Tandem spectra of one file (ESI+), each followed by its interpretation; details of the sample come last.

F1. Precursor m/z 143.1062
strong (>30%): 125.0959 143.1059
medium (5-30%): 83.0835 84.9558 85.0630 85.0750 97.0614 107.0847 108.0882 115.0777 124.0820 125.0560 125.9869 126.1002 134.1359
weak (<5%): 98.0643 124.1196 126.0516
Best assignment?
Composition C8H15O2+; not identified further. It comes off at 1.4 min.
Assigned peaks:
107.0847 C8H11+ loss of 2 H2O
125.0959 C8H13O+ loss of H2O
143.1059 C8H15O2+ (precursor)
Possible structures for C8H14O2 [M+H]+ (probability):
CCCC1CCCC(=O)O1 (0.24)
gamma-Octanolactone, CCCCC1CCC(=O)O1 (0.09)
6,7-dimethyloxepan-2-one, CC1CCCC(=O)OC1C (0.06)
not listed (0.61)

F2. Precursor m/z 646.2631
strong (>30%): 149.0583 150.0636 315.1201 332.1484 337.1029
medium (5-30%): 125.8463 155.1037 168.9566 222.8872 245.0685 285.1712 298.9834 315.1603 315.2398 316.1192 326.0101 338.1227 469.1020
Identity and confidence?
No annotation. It comes off at 1.6 min.

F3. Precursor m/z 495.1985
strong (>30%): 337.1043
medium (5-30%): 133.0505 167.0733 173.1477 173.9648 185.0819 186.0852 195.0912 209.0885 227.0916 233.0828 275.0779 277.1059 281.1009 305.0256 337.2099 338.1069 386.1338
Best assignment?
No confident match or formula. It comes off at 1.7 min.

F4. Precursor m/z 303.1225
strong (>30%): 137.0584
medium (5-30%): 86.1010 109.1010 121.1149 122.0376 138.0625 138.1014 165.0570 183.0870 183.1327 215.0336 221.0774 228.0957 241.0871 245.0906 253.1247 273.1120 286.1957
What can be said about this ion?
Composition C17H19O5+; not identified further. It comes off at 2.2 min.
Assigned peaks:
109.1010 C8H13+ loss of C9H6O5
137.0584 C8H9O2+ loss of C9H10O3
215.0336 C12H7O4+ loss of C5H12O
273.1120 C16H17O4+ loss of CH2O
Possible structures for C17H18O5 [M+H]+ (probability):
COc1ccc(CCC(=O)c2c(O)cc(C)cc2O)cc1O (0.09)
COC1=CC(=O)C(C(C)Cc2ccc(OC)c(O)c2)=CC1=O (0.03)
not listed (0.88)

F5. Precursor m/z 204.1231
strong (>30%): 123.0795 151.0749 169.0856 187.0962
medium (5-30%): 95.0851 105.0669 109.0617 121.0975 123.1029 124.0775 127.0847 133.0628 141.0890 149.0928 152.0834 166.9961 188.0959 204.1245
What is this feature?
Composition C9H18NO4+; not identified further. It comes off at 2.2 min.
Assigned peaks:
95.0851 C7H11+ loss of C2H7NO4
123.0795 C8H11O+ loss of CH7NO3
151.0749 C9H11O2+ loss of 2 H2O + NH3
169.0856 C9H13O3+ loss of H2O + NH3
187.0962 C9H15O4+ loss of NH3
204.1245 C9H18NO4+ (precursor)

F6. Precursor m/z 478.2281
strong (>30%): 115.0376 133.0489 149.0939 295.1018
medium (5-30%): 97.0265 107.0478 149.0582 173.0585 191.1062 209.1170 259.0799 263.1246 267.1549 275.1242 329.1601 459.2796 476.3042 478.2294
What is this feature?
Composition C21H36NO11+; not identified further. Likely class: Fatty Acyls. It comes off at 2.6 min.
Assigned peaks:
107.0478 C7H7O+
115.0376 C5H7O3+
133.0489 C5H9O4+
149.0582 C9H9O2+
173.0585 C11H9O2+
191.1062 C12H15O2+
209.1170 C12H17O3+
259.0799 C11H15O7+
295.1018 C11H19O9+ loss of C10H17NO2
478.2294 C21H36NO11+ (precursor)

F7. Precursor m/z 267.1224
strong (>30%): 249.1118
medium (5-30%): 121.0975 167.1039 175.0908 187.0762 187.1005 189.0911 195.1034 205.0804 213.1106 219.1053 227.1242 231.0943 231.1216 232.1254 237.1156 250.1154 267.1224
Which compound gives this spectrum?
Composition C14H19O5+; not identified further. It comes off at 2.6 min.
Assigned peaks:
189.0911 C12H13O2+ loss of C2H6O3
213.1106 C11H17O4+ loss of C3H2O
249.1118 C14H17O4+ loss of H2O
267.1224 C14H19O5+ (precursor)

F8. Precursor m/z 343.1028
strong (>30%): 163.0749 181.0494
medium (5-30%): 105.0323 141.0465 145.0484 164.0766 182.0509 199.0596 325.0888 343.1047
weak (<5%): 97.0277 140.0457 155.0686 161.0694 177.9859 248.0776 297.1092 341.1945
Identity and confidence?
Composition C15H19O9+; not identified further. It comes off at 2.9 min.
Assigned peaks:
97.0277 C5H5O2+
105.0323 C7H5O+
145.0484 C6H9O4+ loss of C9H10O5
163.0749 C10H11O2+ loss of C5H8O7
181.0494 C9H9O4+ loss of C6H10O5
199.0596 C9H11O5+ loss of C6H8O4
325.0888 C15H17O8+ loss of H2O
343.1047 C15H19O9+ (precursor)

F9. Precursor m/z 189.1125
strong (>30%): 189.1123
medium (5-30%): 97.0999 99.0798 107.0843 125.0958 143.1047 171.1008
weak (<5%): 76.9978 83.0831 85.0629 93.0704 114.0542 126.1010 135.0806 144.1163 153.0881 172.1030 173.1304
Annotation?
[M+H]+ of C9H16O4. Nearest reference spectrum Azelaic acid, OC(=O)CCCCCCCC(=O)O; the fit is partial, so an isomer is as likely. Lipid shorthand: FA 9:1;O2. It comes off at 3.2 min.
Assigned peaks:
97.0999 C7H13+ loss of C2H4O4
107.0843 C8H11+ loss of CH6O4
125.0958 C8H13O+ loss of CH2O2 + H2O
135.0806 C9H11O+ loss of 3 H2O
171.1008 C9H15O3+ loss of H2O
189.1123 C9H17O4+ (precursor)

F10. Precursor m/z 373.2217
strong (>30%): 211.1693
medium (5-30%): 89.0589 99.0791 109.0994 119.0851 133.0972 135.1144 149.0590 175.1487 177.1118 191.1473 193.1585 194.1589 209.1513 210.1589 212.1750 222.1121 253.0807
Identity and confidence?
C19H33O7+; most likely C19H32O7 as [M+H]+. No structure assigned. It comes off at 3.2 min.
Assigned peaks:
89.0589 C4H9O2+
99.0791 C6H11O+
119.0851 C9H11+
149.0590 C9H9O2+
177.1118 C8H17O4+ loss of C11H16O3
193.1585 C13H21O+ loss of C6H12O6
211.1693 C13H23O2+ loss of C6H10O5

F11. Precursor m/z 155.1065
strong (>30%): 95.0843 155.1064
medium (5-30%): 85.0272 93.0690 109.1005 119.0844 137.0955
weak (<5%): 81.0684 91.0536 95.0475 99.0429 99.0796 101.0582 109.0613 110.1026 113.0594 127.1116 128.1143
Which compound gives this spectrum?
Composition C9H15O2+; not identified further. Likely class: Lactones. It comes off at 3.6 min.
Assigned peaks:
85.0272 C4H5O2+ loss of C5H10
91.0536 C7H7+ loss of C2H8O2
93.0690 C7H9+ loss of C2H6O2
95.0843 C7H11+ loss of C2H4O2
99.0429 C5H7O2+ loss of C4H8
99.0796 C6H11O+ loss of C3H4O
109.1005 C8H13+ loss of CH2O2
113.0594 C6H9O2+ loss of C3H6
119.0844 C9H11+ loss of 2 H2O
127.1116 C8H15O+ loss of CO
137.0955 C9H13O+ loss of H2O
155.1064 C9H15O2+ (precursor)

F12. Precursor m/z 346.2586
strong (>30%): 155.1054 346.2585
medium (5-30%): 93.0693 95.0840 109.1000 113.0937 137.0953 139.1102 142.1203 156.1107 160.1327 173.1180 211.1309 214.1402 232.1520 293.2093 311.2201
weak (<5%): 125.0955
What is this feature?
Composition C18H36NO5+; not identified further. It comes off at 3.6 min.
Assigned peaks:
93.0693 C7H9+
109.1000 C8H13+
125.0955 C8H13O+
137.0953 C9H13O+
155.1054 C9H15O2+ loss of C9H21NO3
160.1327 C8H18NO2+ loss of C10H18O3
232.1520 C11H22NO4+ loss of C7H14O
293.2093 C18H29O3+ loss of 2 H2O + NH3
311.2201 C18H31O4+ loss of H2O + NH3
346.2585 C18H36NO5+ (precursor)

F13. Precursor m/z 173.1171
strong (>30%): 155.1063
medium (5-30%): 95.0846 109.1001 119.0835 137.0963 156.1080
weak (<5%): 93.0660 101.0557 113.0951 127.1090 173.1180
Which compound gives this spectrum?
C9H17O3+; most likely C9H16O3 as [M+H]+. No structure assigned. It comes off at 3.8 min.
Assigned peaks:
95.0846 C7H11+ loss of C2H6O3
109.1001 C8H13+ loss of CH2O2 + H2O
137.0963 C9H13O+ loss of 2 H2O
155.1063 C9H15O2+ loss of H2O
173.1180 C9H17O3+ (precursor)
Possible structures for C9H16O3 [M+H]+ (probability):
4-oxononanoic acid, CCCCCC(=O)CCC(=O)O (0.20)
6-(2-hydroxybutyl)oxan-2-one, CCC(O)CC1CCCC(=O)O1 (0.06)
not listed (0.74)

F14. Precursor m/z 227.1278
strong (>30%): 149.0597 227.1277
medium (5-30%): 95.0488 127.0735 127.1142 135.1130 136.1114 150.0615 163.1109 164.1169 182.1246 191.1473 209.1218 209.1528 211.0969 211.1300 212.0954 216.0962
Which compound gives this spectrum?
Composition C12H19O4+; not identified further. It comes off at 3.8 min.
Assigned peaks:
95.0488 C6H7O+ loss of C6H12O3
149.0597 C9H9O2+ loss of C3H10O2
163.1109 C11H15O+ loss of CH2O2 + H2O
211.0969 C11H15O4+ loss of CH4
227.1277 C12H19O4+ (precursor)

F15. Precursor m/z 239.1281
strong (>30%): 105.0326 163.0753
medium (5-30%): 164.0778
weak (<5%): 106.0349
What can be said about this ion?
C13H19O4+; most likely C13H18O4 as [M+H]+. No structure assigned. It comes off at 4.1 min.
Assigned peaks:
105.0326 C7H5O+ loss of C6H14O3
163.0753 C10H11O2+ loss of C3H8O2
Possible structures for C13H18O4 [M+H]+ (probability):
1-(2-hydroxypropoxy)propan-2-yl benzoate, CC(O)COCC(C)OC(=O)c1ccccc1 (0.30)
3-(3-hydroxypropoxy)propyl benzoate, O=C(OCCCOCCCO)c1ccccc1 (0.12)
2-(2-hydroxypropoxy)propyl benzoate, CC(O)COC(C)COC(=O)c1ccccc1 (0.06)
1-(1-hydroxypropan-2-yloxy)propan-2-yl benzoate, CC(CO)OCC(C)OC(=O)c1ccccc1 (0.06)
2-(1-hydroxypropan-2-yloxy)propyl benzoate, CC(CO)OC(C)COC(=O)c1ccccc1 (0.03)
not listed (0.43)

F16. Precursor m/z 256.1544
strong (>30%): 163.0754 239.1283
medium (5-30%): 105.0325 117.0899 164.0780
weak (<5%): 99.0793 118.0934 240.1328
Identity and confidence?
Composition C13H22NO4+; not identified further. It comes off at 4.2 min.
Assigned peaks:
105.0325 C7H5O+ loss of C6H17NO3
117.0899 C6H13O2+ loss of C7H9NO2
163.0754 C10H11O2+ loss of C3H11NO2
239.1283 C13H19O4+ loss of NH3

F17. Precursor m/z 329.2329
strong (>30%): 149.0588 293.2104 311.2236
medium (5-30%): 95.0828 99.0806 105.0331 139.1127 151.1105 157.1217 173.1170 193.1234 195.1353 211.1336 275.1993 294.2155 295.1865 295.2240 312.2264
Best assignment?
Composition C18H33O5+; not identified further. It comes off at 4.5 min.
Assigned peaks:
99.0806 C6H11O+
105.0331 C7H5O+
149.0588 C9H9O2+ loss of C9H24O3
151.1105 C10H15O+ loss of C8H18O4
157.1217 C9H17O2+ loss of C9H16O3
173.1170 C9H17O3+ loss of C9H16O2
275.1993 C18H27O2+ loss of 3 H2O
293.2104 C18H29O3+ loss of 2 H2O

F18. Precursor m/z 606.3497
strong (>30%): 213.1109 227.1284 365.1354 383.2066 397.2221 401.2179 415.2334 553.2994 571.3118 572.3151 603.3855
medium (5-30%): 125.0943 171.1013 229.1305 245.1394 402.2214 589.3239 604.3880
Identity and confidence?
Composition C29H52NO12+; not identified further. It comes off at 5.2 min.
Assigned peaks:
171.1013 C9H15O3+
213.1109 C11H17O4+
227.1284 C15H17NO+•
245.1394 C15H19NO2+•
383.2066 C20H31O7+
397.2221 C21H33O7+
401.2179 C20H33O8+
415.2334 C21H35O8+ loss of C8H17NO4
553.2994 C29H45O10+ loss of 2 H2O + NH3
571.3118 C29H47O11+ loss of H2O + NH3

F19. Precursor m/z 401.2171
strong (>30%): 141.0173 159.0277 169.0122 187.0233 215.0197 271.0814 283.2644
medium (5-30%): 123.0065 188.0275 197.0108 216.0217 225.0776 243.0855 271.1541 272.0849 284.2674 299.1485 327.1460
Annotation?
C20H33O8+; most likely C20H32O8 as [M+H]+. No structure assigned. It comes off at 6.3 min.
Assigned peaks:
141.0173 C6H5O4+
159.0277 C6H7O5+
169.0122 C7H5O5+
187.0233 C7H7O6+
243.0855 C11H15O6+ loss of C9H18O2
271.0814 C12H15O7+ loss of C8H18O
271.1541 C14H23O5+ loss of C6H10O3
299.1485 C15H23O6+ loss of C5H10O2

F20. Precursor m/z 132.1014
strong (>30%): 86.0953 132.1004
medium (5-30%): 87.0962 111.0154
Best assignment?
C6H14NO2+; most likely C6H13NO2 as [M+H]+. No structure assigned. It comes off at 9.1 min.
Assigned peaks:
86.0953 C5H12N+ loss of CH2O2
132.1004 C6H14NO2+ (precursor)
Possible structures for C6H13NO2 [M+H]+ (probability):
Leucine, CC(C)CC(N)C(=O)O (0.36)
Isoleucine, CCC(C)C(N)C(=O)O (0.05)
not listed (0.59)

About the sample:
Source: Homo sapiens
Instrument: maXis
Preparation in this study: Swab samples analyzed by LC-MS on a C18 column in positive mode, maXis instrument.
Method: C18 column, positive mode, maXis
Material: skin swab, hand
Dataset: Surferbiome London
